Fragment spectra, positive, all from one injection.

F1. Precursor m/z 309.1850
data = [(309.1844,100,"C21H25O2+ precursor"),(225.1271,69,"C16H17O+ (loss of C5H8O)"),(207.1167,61,"C16H15+"),(95.0495,53,"C6H7O+"),(157.1011,51,"C12H13+"),(183.1167,50,"C14H15+"),(197.1323,45,"C15H17+"),(145.1010,41),(291.1736,40,"C21H23O+ (loss of H2O)"),(211.1116,38,"C15H15O+ (loss of C6H10O)"),(171.1166,35,"C13H15+"),(193.1010,32,"C15H13+"),(119.0856,30,"C9H11+"),(173.0960,29,"C12H13O+"),(195.1167,28,"C15H15+"),(185.1322,28,"C14H17+"),(133.1011,27),(123.0805,27),(105.0701,26,"C8H9+"),(169.1010,26,"C13H13+"),(209.1167,26),(281.1895,25,"C20H25O+ (loss of CO)")]
ID: Composition C21H25O2+; not identified further. Estimated probability 1.00. It comes off at 10.0 min.

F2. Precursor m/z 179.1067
data = [(119.0853,100,"C9H11+ (loss of C2H4O2)"),(91.0544,48,"C7H7+ (loss of C4H8O2)"),(151.1111,39,"C10H15O+ (loss of CO)"),(117.0698,16,"C9H9+ (loss of C2H6O2)"),(150.1034,11,"C10H14O+•"),(147.0799,9,"C10H11O+ (loss of CH4O)"),(105.0698,8,"C8H9+ (loss of C3H6O2)"),(93.0700,8,"C7H9+ (loss of C4H6O2)"),(99.0441,7,"C5H7O2+ (loss of C6H8)"),(179.1059,7,"C11H15O2+ precursor"),(135.0800,6),(79.0546,6,"C6H7+"),(95.0492,4,"C6H7O+ (loss of C5H8O)"),(137.0956,4,"C9H13O+ (loss of C2H2O)"),(107.0855,4),(121.1009,3),(123.0801,3)]
ID: Composition C11H15O2+; not identified further. Estimated probability 1.00. It comes off at 10.0 min.

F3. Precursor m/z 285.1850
data = [(285.1844,100,"C19H25O2+ precursor"),(95.0496,54,"C6H7O+"),(149.0961,52),(183.1169,37,"C14H15+"),(201.1275,35,"C14H17O+ (loss of C5H8O)"),(131.0856,33,"C10H11+"),(119.0857,33,"C9H11+"),(123.0806,30),(133.1012,30),(189.1273,28,"C13H17O+ (loss of C6H8O)"),(159.1168,26,"C12H15+"),(121.1014,25),(107.0859,24,"C8H11+"),(147.0804,23,"C10H11O+"),(197.1326,23,"C15H17+ (loss of C4H8O2)"),(161.0961,23,"C11H13O+"),(171.1168,22,"C13H15+"),(229.1223,22,"C15H17O2+ (loss of C4H8)"),(105.0702,21,"C8H9+"),(137.0961,21,"C9H13O+"),(211.1118,21,"C15H15O+ (loss of C4H10O)"),(267.1740,21,"C19H23O+ (loss of H2O)")]
ID: Composition C19H25O2+; not identified further. Estimated probability 1.00. It comes off at 10.0 min.

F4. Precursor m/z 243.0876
data = [(243.0874,100,"C12H11N4O2+ precursor"),(172.0868,17,"C10H10N3+ (loss of C2HNO2)"),(216.0766,15,"C11H10N3O2+ (loss of HCN)"),(200.0817,5,"C11H10N3O+ (loss of HNCO)"),(198.0660,3,"C11H8N3O+ (loss of CH3NO)"),(190.0972,1),(145.0759,1),(174.1028,1),(170.0708,1)]
ID: lumichrome, C12H10N4O2, [M+H]+, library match (level 2). SMILES Cc1cc2nc3[nH]c(=O)[nH]c(=O)c3nc2cc1C. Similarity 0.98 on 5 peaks. It comes off at 10.1 min.

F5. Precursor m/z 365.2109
data = [(213.1270,100,"C15H17O+"),(365.2109,83,"C24H29O3+ precursor"),(127.0753,81,"C7H11O2+"),(157.1010,79,"C12H13+"),(199.1115,78,"C14H15O+"),(200.1193,62,"C14H16O+•"),(239.1426,59,"C17H19O+"),(153.0908,55,"C9H13O2+"),(195.1166,53,"C15H15+"),(95.0495,50,"C6H7O+"),(211.1114,45,"C15H15O+"),(171.1165,34,"C13H15+"),(205.1219,34,"C13H17O2+"),(111.0806,30,"C7H11O+"),(159.0802,29,"C11H11O+"),(83.0496,26,"C5H7O+"),(109.0650,25,"C7H9O+"),(221.1321,25,"C17H17+"),(121.0648,25,"C8H9O+"),(263.1425,24,"C19H19O+"),(197.1322,23,"C15H17+"),(185.0959,23,"C13H13O+")]
ID: Composition C24H29O3+; not identified further. Estimated probability 1.00. It comes off at 10.0 min.

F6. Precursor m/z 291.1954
data = [(199.1481,100,"C15H19+ (loss of C3H8O3)"),(259.1692,89,"C17H23O2+ (loss of CH4O)"),(175.1117,77,"C12H15O+"),(227.1429,70,"C16H19O+ (loss of C2H8O2)"),(157.1012,55,"C12H13+"),(185.1324,54,"C14H17+"),(193.1012,51,"C15H13+ (loss of C3H14O3)"),(207.1169,48,"C16H15+ (loss of C2H12O3)"),(149.0961,40),(107.0859,37,"C8H11+"),(203.1065,34,"C13H15O2+ (loss of C5H12O)"),(171.0804,31),(171.1168,30,"C13H15+"),(231.1377,30,"C15H19O2+ (loss of C3H8O)"),(143.0855,30,"C11H11+"),(187.1118,29,"C13H15O+"),(105.0702,29,"C8H9+"),(212.1195,28,"C15H16O+•"),(135.0805,26),(249.1635,23),(229.1586,22,"C16H21O+ (loss of C2H6O2)"),(209.1324,22,"C16H17+ (loss of C2H10O3)")]
ID: Composition C18H27O3+; not identified further. Estimated probability 1.00. It comes off at 10.0 min.

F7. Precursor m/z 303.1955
data = [(303.1953,100,"C19H27O3+ precursor"),(153.0910,42,"C9H13O2+"),(151.0754,22,"C9H11O2+"),(151.1117,21,"C10H15O+"),(213.1273,19,"C15H17O+ (loss of C4H10O2)"),(107.0859,18,"C8H11+"),(123.0807,17),(285.1847,16,"C19H25O2+ (loss of H2O)"),(95.0860,15,"C7H11+"),(245.1535,15,"C16H21O2+ (loss of C3H6O)"),(149.0962,15),(123.1170,14,"C9H15+"),(133.1012,14),(207.1380,14,"C13H19O2+ (loss of C6H8O)"),(111.0807,14,"C7H11O+"),(119.0857,13,"C9H11+"),(189.1274,13,"C13H17O+"),(195.1015,13,"C11H15O3+"),(135.0805,13),(121.1014,12),(93.0704,12,"C7H9+"),(95.0496,12,"C6H7O+")]
ID: Ion C19H27O3+, likely [M+H]+ of C19H26O3; structure open. Estimated probability 0.80. It comes off at 10.1 min.

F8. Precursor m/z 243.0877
data = [(243.0875,100,"C12H11N4O2+ precursor"),(172.0868,17,"C10H10N3+ (loss of C2HNO2)"),(216.0767,16,"C11H10N3O2+ (loss of HCN)"),(200.0818,5,"C11H10N3O+ (loss of HNCO)"),(198.0660,3,"C11H8N3O+ (loss of CH3NO)"),(190.0973,1),(145.0760,1),(174.1027,1),(218.0923,1),(170.0710,1)]
ID: [M+H]+ of lumichrome (C12H10N4O2); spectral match. Cc1cc2nc3[nH]c(=O)[nH]c(=O)c3nc2cc1C Isomers are not excluded. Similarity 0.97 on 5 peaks. It comes off at 10.0 min.

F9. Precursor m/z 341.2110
data = [(179.1065,100,"C11H15O2+"),(119.0857,68,"C9H11+"),(151.1116,49,"C10H15O+"),(257.1533,38,"C17H21O2+ (loss of C5H8O)"),(341.2107,30,"C22H29O3+ precursor"),(207.1167,24,"C16H15+"),(239.1429,23,"C17H19O+"),(83.0497,20,"C5H7O+"),(225.1272,20,"C16H17O+"),(147.0803,20,"C10H11O+"),(95.0496,19,"C6H7O+"),(197.1324,16,"C15H17+"),(309.1845,16,"C21H25O2+ (loss of CH4O)"),(91.0547,14,"C7H7+"),(285.1482,12,"C18H21O3+ (loss of C4H8)"),(105.0702,11,"C8H9+"),(251.1428,11,"C18H19O+ (loss of C4H10O2)"),(189.0909,10,"C12H13O2+"),(187.1115,10,"C13H15O+"),(135.0804,10),(173.0961,10,"C12H13O+"),(157.1011,9,"C12H13+")]
ID: Composition C22H29O3+; not identified further. Estimated probability 1.00. It comes off at 10.0 min.

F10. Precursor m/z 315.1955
data = [(315.1946,100,"C20H27O3+ precursor"),(199.1117,42,"C14H15O+"),(135.0805,38),(157.1012,38,"C12H13+"),(93.0704,35,"C7H9+"),(187.1117,33,"C13H15O+"),(283.1692,32,"C19H23O2+ (loss of CH4O)"),(95.0496,32,"C6H7O+"),(171.1168,31,"C13H15+"),(149.0961,30),(121.0650,28,"C8H9O+"),(119.0857,28,"C9H11+"),(159.0805,27,"C11H11O+"),(131.0856,27,"C10H11+"),(161.0960,26,"C11H13O+"),(107.0859,26,"C8H11+"),(147.0804,26,"C10H11O+"),(159.1168,25,"C12H15+"),(213.1273,25,"C15H17O+"),(255.1741,24,"C18H23O+ (loss of C2H4O2)"),(91.0547,24,"C7H7+"),(95.0860,22,"C7H11+")]
ID: Composition C20H27O3+; not identified further. Estimated probability 0.99. It comes off at 10.1 min.

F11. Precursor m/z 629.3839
data = [(95.0496,100,"C6H7O+"),(119.0857,48,"C9H11+"),(149.0961,48),(137.0961,32,"C9H13O+"),(145.1011,31),(133.1012,29),(285.1854,29,"C19H25O2+"),(171.1167,29,"C13H15+"),(157.1011,29,"C12H13+"),(183.1167,26,"C14H15+"),(135.0804,25),(173.0961,24,"C12H13O+"),(83.0497,24,"C5H7O+"),(107.0858,24,"C8H11+"),(121.1013,24),(105.0702,23,"C8H9+"),(161.0960,23,"C11H13O+"),(197.1324,22,"C15H17+"),(231.1375,22,"C15H19O2+"),(93.0703,22,"C7H9+"),(153.0909,21,"C9H13O2+"),(131.0856,21,"C10H11+")]
ID: Composition C40H53O6+; not identified further. Likely class: Prenol lipids. Estimated probability 0.97. It comes off at 10.1 min.

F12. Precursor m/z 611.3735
data = [(149.0961,100),(133.1012,91),(153.0909,90),(119.0857,84,"C9H11+"),(145.1012,69),(157.1011,68,"C12H13+"),(171.1167,68,"C13H15+"),(83.0497,66,"C5H7O+"),(105.0702,61,"C8H9+"),(107.0858,61,"C8H11+"),(137.0961,58,"C9H13O+"),(121.1013,55),(131.0856,54,"C10H11+"),(143.0855,54,"C11H11+"),(95.0496,53,"C6H7O+"),(135.0804,52),(183.1167,51,"C14H15+"),(93.0703,51,"C7H9+"),(215.1429,50),(151.1117,50),(173.0961,50,"C12H13O+"),(189.1273,49,"C13H17O+")]
ID: Level 3: related to the [M+H]+ ion of Astaxanthin, CC(C=CC=C(C)C=CC1C(C)C(=O)C(=O)CC1(C)C)=CC=CC=C(C)C=CC=C(C)C=CC1C(C)C(=O)C(=O)CC1(C)C, with +O -H2 (+13.9793 Da). Ion C40H51O5+, neutral C40H50O5. The formula is firmer than the structure. It comes off at 10.0 min.

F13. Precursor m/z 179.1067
data = [(119.0857,100,"C9H11+ (loss of C2H4O2)"),(151.1116,42,"C10H15O+ (loss of CO)"),(91.0547,41,"C7H7+ (loss of C4H8O2)"),(117.0701,14,"C9H9+ (loss of C2H6O2)"),(147.0803,13,"C10H11O+ (loss of CH4O)"),(179.1064,10,"C11H15O2+ precursor"),(137.0960,8,"C9H13O+ (loss of C2H2O)"),(105.0702,8,"C8H9+ (loss of C3H6O2)"),(150.1038,7),(93.0703,7,"C7H9+ (loss of C4H6O2)"),(95.0495,5,"C6H7O+ (loss of C5H8O)"),(79.0548,5,"C6H7+"),(107.0858,5,"C8H11+ (loss of C3H4O2)"),(135.0804,4),(99.0444,4),(121.1013,3),(121.0648,3)]
ID: Composition C11H15O2+; not identified further. Estimated probability 1.00. It comes off at 10.1 min.

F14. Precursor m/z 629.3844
data = [(149.0962,100),(95.0496,94,"C6H7O+"),(119.0858,88,"C9H11+"),(133.1013,80),(171.1168,70,"C13H15+"),(157.1012,69,"C12H13+"),(145.1012,65),(121.1014,62),(107.0859,61,"C8H11+"),(137.0962,61,"C9H13O+"),(183.1169,59,"C14H15+"),(135.0805,56),(105.0703,55,"C8H9+"),(83.0497,52,"C5H7O+"),(161.0961,52,"C11H13O+"),(173.0962,51,"C12H13O+"),(189.1274,50,"C13H17O+"),(173.1325,50,"C13H17+"),(175.0754,50,"C11H11O2+"),(211.1119,49,"C15H15O+"),(93.0704,48,"C7H9+"),(153.0910,45,"C9H13O2+")]
ID: Ion C40H53O6+, likely [M+H]+ of C40H52O6; structure open. Likely class: Prenol lipids. Estimated probability 0.93. It comes off at 10.0 min.

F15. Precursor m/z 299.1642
data = [(299.1636,100,"C19H23O3+ precursor"),(215.1065,76,"C14H15O2+ (loss of C5H8O)"),(149.0961,44),(197.0960,42,"C14H13O+"),(135.0804,34),(189.1273,29,"C13H17O+"),(171.1167,27,"C13H15+"),(187.1117,23,"C13H15O+"),(147.0803,23,"C10H11O+"),(83.0497,22,"C5H7O+"),(131.0855,20,"C10H11+"),(137.0597,20,"C8H9O2+"),(119.0857,19,"C9H11+"),(211.1117,19,"C15H15O+ (loss of C4H8O2)"),(225.0910,19,"C15H13O2+ (loss of C4H10O)"),(183.1168,18,"C14H15+"),(105.0702,18,"C8H9+"),(107.0858,18,"C8H11+"),(121.0649,17,"C8H9O+"),(169.1011,17,"C13H13+"),(161.0960,17,"C11H13O+"),(109.0650,16,"C7H9O+")]
ID: Composition C19H23O3+; not identified further. Estimated probability 1.00. It comes off at 10.0 min.

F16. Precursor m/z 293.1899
data = [(293.1898,100,"C21H25O+ precursor"),(275.1792,60,"C21H23+ (loss of H2O)"),(260.1558,25,"C20H20+•"),(209.1325,17,"C16H17+ (loss of C5H8O)"),(121.1014,14),(237.1275,14,"C17H17O+ (loss of C4H8)"),(245.1323,14,"C19H17+ (loss of C2H8O)"),(235.1482,10,"C18H19+ (loss of C3H6O)"),(195.1168,10,"C15H15+ (loss of C6H10O)"),(265.1949,10,"C20H25+ (loss of CO)"),(246.1402,8,"C19H18+•"),(119.0857,8,"C9H11+"),(95.0860,8,"C7H11+"),(225.1273,8,"C16H17O+ (loss of C5H8)"),(157.1012,8,"C12H13+"),(233.1326,8,"C18H17+ (loss of C3H8O)"),(171.1167,7,"C13H15+"),(171.0804,7,"C12H11O+"),(223.1476,7,"C17H19+ (loss of C4H6O)"),(145.1012,6),(105.0702,6,"C8H9+"),(197.1325,6,"C15H17+ (loss of C6H8O)")]
ID: Composition C21H25O+; not identified further. Estimated probability 0.91. It comes off at 10.1 min.

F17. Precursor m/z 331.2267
data = [(221.1534,100,"C14H21O2+"),(331.2260,31,"C21H31O3+ precursor"),(299.1999,23,"C20H27O2+ (loss of CH4O)"),(203.1430,17,"C14H19O+"),(183.1167,14,"C14H15+"),(119.0857,11,"C9H11+"),(137.0961,11,"C9H13O+"),(145.1011,9),(171.1167,9,"C13H15+"),(169.1010,8,"C13H13+"),(131.0855,8,"C10H11+"),(173.1324,8,"C13H17+"),(107.0858,8,"C8H11+"),(197.1325,8,"C15H17+"),(157.1011,7,"C12H13+"),(105.0702,7,"C8H9+"),(133.1012,7),(159.1167,7,"C12H15+"),(211.1479,7,"C16H19+"),(83.0497,7,"C5H7O+"),(89.0602,7),(143.0855,7,"C11H11+")]
ID: Composition C21H31O3+; not identified further. Estimated probability 1.00. It comes off at 10.1 min.

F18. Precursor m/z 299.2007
data = [(171.1167,100,"C13H15+"),(119.0856,82,"C9H11+"),(299.2000,81,"C20H27O2+ precursor"),(189.1272,72,"C13H17O+"),(131.0855,59,"C10H11+"),(157.1011,58,"C12H13+"),(105.0702,53,"C8H9+"),(215.1065,49,"C14H15O2+ (loss of C6H12)"),(143.0854,48,"C11H11+"),(145.1011,43),(197.1323,41,"C15H17+"),(147.1167,41,"C11H15+"),(121.1013,39),(107.0858,39,"C8H11+"),(199.1480,39,"C15H19+"),(183.1168,36,"C14H15+"),(133.1011,35),(207.1377,35,"C13H19O2+ (loss of C7H8)"),(169.1010,34,"C13H13+"),(156.0933,33,"C12H12+•"),(159.1167,32,"C12H15+"),(81.0704,31,"C6H9+")]
ID: Composition C20H27O2+; not identified further. Estimated probability 1.00. It comes off at 10.0 min.

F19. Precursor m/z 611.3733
data = [(95.0496,100,"C6H7O+"),(119.0857,36,"C9H11+"),(149.0961,29),(133.1013,28),(171.1168,23,"C13H15+"),(145.1012,22),(121.1014,22),(157.1012,21,"C12H13+"),(83.0497,20,"C5H7O+"),(105.0702,19,"C8H9+"),(183.1168,19,"C14H15+"),(107.0859,19,"C8H11+"),(153.0910,18,"C9H13O2+"),(93.0704,18,"C7H9+"),(137.0962,17,"C9H13O+"),(173.0962,17,"C12H13O+"),(143.0856,16,"C11H11+"),(611.3750,16,"C40H51O5+ precursor"),(135.0805,16),(195.1168,15,"C15H15+"),(121.0650,15,"C8H9O+"),(187.1117,14,"C13H15O+")]
ID: Composition C40H51O5+; not identified further. This ion alone may not settle the call. Estimated probability 0.95. It comes off at 10.1 min.

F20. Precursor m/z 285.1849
data = [(149.0962,100),(285.1846,77,"C19H25O2+ precursor"),(131.0856,55,"C10H11+"),(95.0496,53,"C6H7O+"),(123.0807,50),(201.1274,44,"C14H17O+ (loss of C5H8O)"),(189.1274,43,"C13H17O+ (loss of C6H8O)"),(119.0858,41,"C9H11+"),(121.1014,40),(161.0961,40,"C11H13O+"),(137.0962,39,"C9H13O+"),(133.1013,36),(229.1223,35,"C15H17O2+ (loss of C4H8)"),(105.0703,35,"C8H9+"),(147.0804,34,"C10H11O+"),(183.1169,31,"C14H15+"),(93.0704,31,"C7H9+"),(107.0859,30,"C8H11+"),(135.0805,30),(173.1325,27,"C13H17+"),(95.0860,27,"C7H11+"),(159.1169,26,"C12H15+")]
ID: Composition C19H25O2+; not identified further. Estimated probability 1.00. It comes off at 10.1 min.

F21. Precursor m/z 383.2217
data = [(223.1324,100,"C13H19O3+"),(187.1116,50,"C13H15O+"),(383.2214,46,"C24H31O4+ precursor"),(199.1116,42,"C14H15O+"),(135.0804,41),(161.0960,40,"C11H13O+"),(365.2107,38,"C24H29O3+ (loss of H2O)"),(205.1222,38,"C13H17O2+"),(109.0651,36,"C7H9O+"),(121.0649,36,"C8H9O+"),(83.0497,30,"C5H7O+"),(95.0496,30,"C6H7O+"),(213.1273,29,"C15H17O+"),(153.0909,29,"C9H13O2+"),(165.0909,26,"C10H13O2+"),(149.0961,25),(211.1117,25,"C15H15O+"),(93.0703,24,"C7H9+"),(157.1011,23,"C12H13+"),(239.1429,22,"C17H19O+"),(147.0803,22,"C10H11O+"),(111.0807,21,"C7H11O+")]
ID: Composition C24H31O4+; not identified further. Estimated probability 1.00. It comes off at 10.1 min.

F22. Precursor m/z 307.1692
data = [(289.1583,100,"C21H21O+ (loss of H2O)"),(261.1635,50,"C20H21+ (loss of CH2O2)"),(274.1349,40,"C20H18O+•"),(207.1167,28,"C16H15+"),(246.1401,28,"C19H18+•"),(259.1115,19,"C19H15O+ (loss of C2H8O)"),(247.1478,15,"C19H19+ (loss of C2H4O2)"),(83.0497,15,"C5H7O+"),(223.1115,14,"C16H15O+ (loss of C5H8O)"),(231.1166,13,"C18H15+ (loss of C3H8O2)"),(271.1477,13,"C21H19+ (loss of 2 H2O)"),(260.1193,8),(219.1167,7,"C17H15+ (loss of C4H8O2)"),(307.1688,7,"C21H23O2+ precursor"),(247.1114,7,"C18H15O+ (loss of C3H8O)"),(192.0932,7),(233.1323,6,"C18H17+ (loss of C3H6O2)"),(256.1244,6),(205.1011,4,"C16H13+"),(245.0959,4,"C18H13O+ (loss of C3H10O)"),(232.1245,4),(233.0958,4)]
ID: Composition C21H23O2+; not identified further. Estimated probability 0.99. It comes off at 10.0 min.

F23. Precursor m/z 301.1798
data = [(149.0961,100),(301.1797,97,"C19H25O3+ precursor"),(153.0910,92,"C9H13O2+"),(121.1014,30),(111.0807,30,"C7H11O+"),(135.0805,24),(93.0703,21,"C7H9+"),(107.0859,19,"C8H11+"),(131.0856,18,"C10H11+"),(95.0496,18,"C6H7O+"),(199.1117,16,"C14H15O+"),(219.1379,14,"C14H19O2+ (loss of C5H6O)"),(147.0804,13,"C10H11O+"),(121.0650,13,"C8H9O+"),(171.1167,12,"C13H15+"),(205.1223,12,"C13H17O2+ (loss of C6H8O)"),(283.1693,12,"C19H23O2+ (loss of H2O)"),(119.0857,11,"C9H11+"),(109.0651,11,"C7H9O+"),(213.1273,11,"C15H17O+ (loss of C4H8O2)"),(83.0497,11,"C5H7O+"),(245.1170,10,"C15H17O3+ (loss of C4H8)")]
ID: Composition C19H25O3+; not identified further. Estimated probability 1.00. It comes off at 10.0 min.

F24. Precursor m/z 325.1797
data = [(207.1167,100,"C16H15+"),(225.1272,43,"C16H17O+"),(325.1800,26,"C21H25O3+ precursor"),(223.1116,21,"C16H15O+"),(192.0932,16,"C15H12+•"),(241.1218,7,"C16H17O2+ (loss of C5H8O)"),(195.1168,7,"C15H15+"),(137.0961,6,"C9H13O+"),(269.1170,5,"C17H17O3+ (loss of C4H8)"),(83.0497,5,"C5H7O+"),(183.1167,5,"C14H15+"),(251.1068,4,"C17H15O2+ (loss of C4H10O)"),(109.1014,4),(159.0804,4),(307.1694,4),(197.1324,4),(119.0857,3)]
ID: Composition C21H25O3+; not identified further. Estimated probability 1.00. It comes off at 10.0 min.

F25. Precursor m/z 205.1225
data = [(205.1221,100,"C13H17O2+ precursor"),(159.1169,77,"C12H15+ (loss of CH2O2)"),(145.1012,53),(121.0650,35,"C8H9O+ (loss of C5H8O)"),(172.0882,27,"C12H12O+•"),(187.1118,25,"C13H15O+ (loss of H2O)"),(149.0598,18,"C9H9O2+ (loss of C4H8)"),(133.0649,18,"C9H9O+ (loss of C4H8O)"),(163.1117,11,"C11H15O+ (loss of C2H2O)"),(131.0856,11,"C10H11+ (loss of C3H6O2)"),(105.0703,11,"C8H9+"),(147.0804,8,"C10H11O+ (loss of C3H6O)"),(93.0704,8,"C7H9+"),(119.0858,8,"C9H11+ (loss of C4H6O2)"),(169.1011,7,"C13H13+ (loss of 2 H2O)"),(190.0988,7),(117.0702,7,"C9H9+ (loss of C4H8O2)"),(161.0961,7,"C11H13O+ (loss of C2H4O)"),(144.0934,6),(143.0856,6,"C11H11+ (loss of C2H6O2)"),(91.0547,5,"C7H7+"),(133.1012,4)]
ID: Composition C13H17O2+; not identified further. Estimated probability 1.00. It comes off at 10.0 min.

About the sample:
Study organism: Bacillariophyta
Instrument: Q Exactive
Preparation in this study: Culture extracts concentrated by PPL solid-phase extraction; analysed on a Q Exactive LC-MS.
Extract: PPL solid-phase extraction
Data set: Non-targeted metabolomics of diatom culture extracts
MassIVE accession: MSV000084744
